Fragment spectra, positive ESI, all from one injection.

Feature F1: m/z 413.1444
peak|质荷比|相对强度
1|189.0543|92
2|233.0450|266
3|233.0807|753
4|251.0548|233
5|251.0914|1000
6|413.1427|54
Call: Composition C19H25O10+; not identified further. Estimated probability 0.94. RT 200 s.
Annotated peaks: 189.0543 = C11H9O3+ | 233.0450 = C12H9O5+ | 233.0807 = C13H13O4+ | 251.0548 = C12H11O6+ | 251.0914 = C13H15O5+ | 413.1427 = precursor

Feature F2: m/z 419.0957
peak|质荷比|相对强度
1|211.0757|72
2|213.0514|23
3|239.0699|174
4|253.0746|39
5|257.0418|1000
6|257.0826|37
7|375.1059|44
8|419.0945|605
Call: Unknown. RT 204 s.

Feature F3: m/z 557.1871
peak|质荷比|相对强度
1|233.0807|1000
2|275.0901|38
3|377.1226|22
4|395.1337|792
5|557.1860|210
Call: Likely formula C25H32O14 ([M+H]+, ion C25H33O14+). Estimated probability 0.99. RT 209 s.
Annotated peaks: 233.0807 = C13H13O4+ | 395.1337 = C19H23O9+ | 557.1860 = precursor

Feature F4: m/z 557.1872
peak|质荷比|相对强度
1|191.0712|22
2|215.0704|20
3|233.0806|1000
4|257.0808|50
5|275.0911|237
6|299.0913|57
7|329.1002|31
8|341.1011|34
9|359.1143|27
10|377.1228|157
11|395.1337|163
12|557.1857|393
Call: Likely formula C25H32O14 ([M+H]+, ion C25H33O14+). Class: Organooxygen compounds. Estimated probability 0.99. RT 205 s.
Structure candidates for C25H32O14 [M+H]+, most likely first: CC(=O)c1c(C)cc2cc(O)cc(OC3OC(COC4OC(CO)C(O)C(O)C4O)C(O)C(O)C3O)c2c1O (in silico) 9% | CC(=O)c1c(C)cc2cc(OC3OC(CO)C(O)C(O)C3O)cc(OC3OC(CO)C(O)C(O)C3O)c2c1O 8% | none of these 83%
Annotated peaks: 233.0806 = C13H13O4+ | 257.0808 = C15H13O4+ | 275.0911 = C15H15O5+ | 299.0913 = C17H15O5+ | 377.1228 = C19H21O8+ | 395.1337 = C19H23O9+ | 557.1857 = precursor

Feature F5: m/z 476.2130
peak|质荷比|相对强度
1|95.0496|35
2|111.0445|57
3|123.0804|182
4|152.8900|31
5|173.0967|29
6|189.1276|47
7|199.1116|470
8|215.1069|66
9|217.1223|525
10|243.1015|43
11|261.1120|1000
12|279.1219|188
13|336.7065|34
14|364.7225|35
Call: Likely formula C21H30O11 ([M+NH4]+, ion C21H34NO11+). Class: Prenol lipids. Estimated probability 0.99. RT 209 s.
Structure candidates for C21H30O11 [M+NH4]+, most likely first: CC(C=CC1(O)C2(C)CC(OC3OC(CO)C(O)C(O)C3O)CC1(C)C(=O)O2)=CC(=O)O 15% | CC(C=CC1(O)C2(C)CC(OCC3OC(O)C(O)C(O)C3O)CC1(C)C(=O)O2)=CC(=O)O 10% | CC1C(OC2OC(CO)C(O)C(O)C2O)CCC2(C)C(O)c3ccoc3C(O)(C(=O)O)C12 6% | none of these 69%
Annotated peaks: 111.0445 = C6H7O2+ | 123.0804 = C8H11O+ | 189.1276 = C13H17O+ | 199.1116 = C14H15O+ | 215.1069 = C14H15O2+ | 217.1223 = C14H17O2+ | 243.1015 = C15H15O3+ | 261.1120 = C15H17O4+ | 279.1219 = C15H19O5+

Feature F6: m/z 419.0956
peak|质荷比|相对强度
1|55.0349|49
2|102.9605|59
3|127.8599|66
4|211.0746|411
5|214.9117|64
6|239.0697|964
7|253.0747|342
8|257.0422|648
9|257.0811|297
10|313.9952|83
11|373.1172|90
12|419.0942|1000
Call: Not annotated. RT 205 s.

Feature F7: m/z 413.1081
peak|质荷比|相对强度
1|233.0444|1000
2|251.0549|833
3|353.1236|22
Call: Tentative composition C18H21O11+. Estimated probability 0.58. RT 210 s.
Annotated peaks: 233.0444 = C12H9O5+ | 251.0549 = C12H11O6+

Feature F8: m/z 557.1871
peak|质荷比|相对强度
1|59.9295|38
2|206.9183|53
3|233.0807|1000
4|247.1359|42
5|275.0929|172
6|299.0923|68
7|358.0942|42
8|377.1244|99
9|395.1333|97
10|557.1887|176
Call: Likely formula C25H32O14 ([M+H]+, ion C25H33O14+). Class: Organooxygen compounds. Estimated probability 0.95. RT 206 s.
Structure candidates for C25H32O14 [M+H]+, most likely first: CC(=O)c1c(C)cc2cc(O)cc(OC3OC(COC4OC(CO)C(O)C(O)C4O)C(O)C(O)C3O)c2c1O (in silico) 9% | CC(=O)c1c(C)cc2cc(OC3OC(CO)C(O)C(O)C3O)cc(OC3OC(CO)C(O)C(O)C3O)c2c1O 8% | none of these 83%
Annotated peaks: 233.0807 = C13H13O4+ | 275.0929 = C15H15O5+ | 299.0923 = C17H15O5+ | 377.1244 = C19H21O8+ | 395.1333 = C19H23O9+ | 557.1887 = precursor

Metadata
Source: Aloe camperi
Acquired on: Orbitrap Fusion
Material: leaf
Setting: botanical garden, adult live plants
Data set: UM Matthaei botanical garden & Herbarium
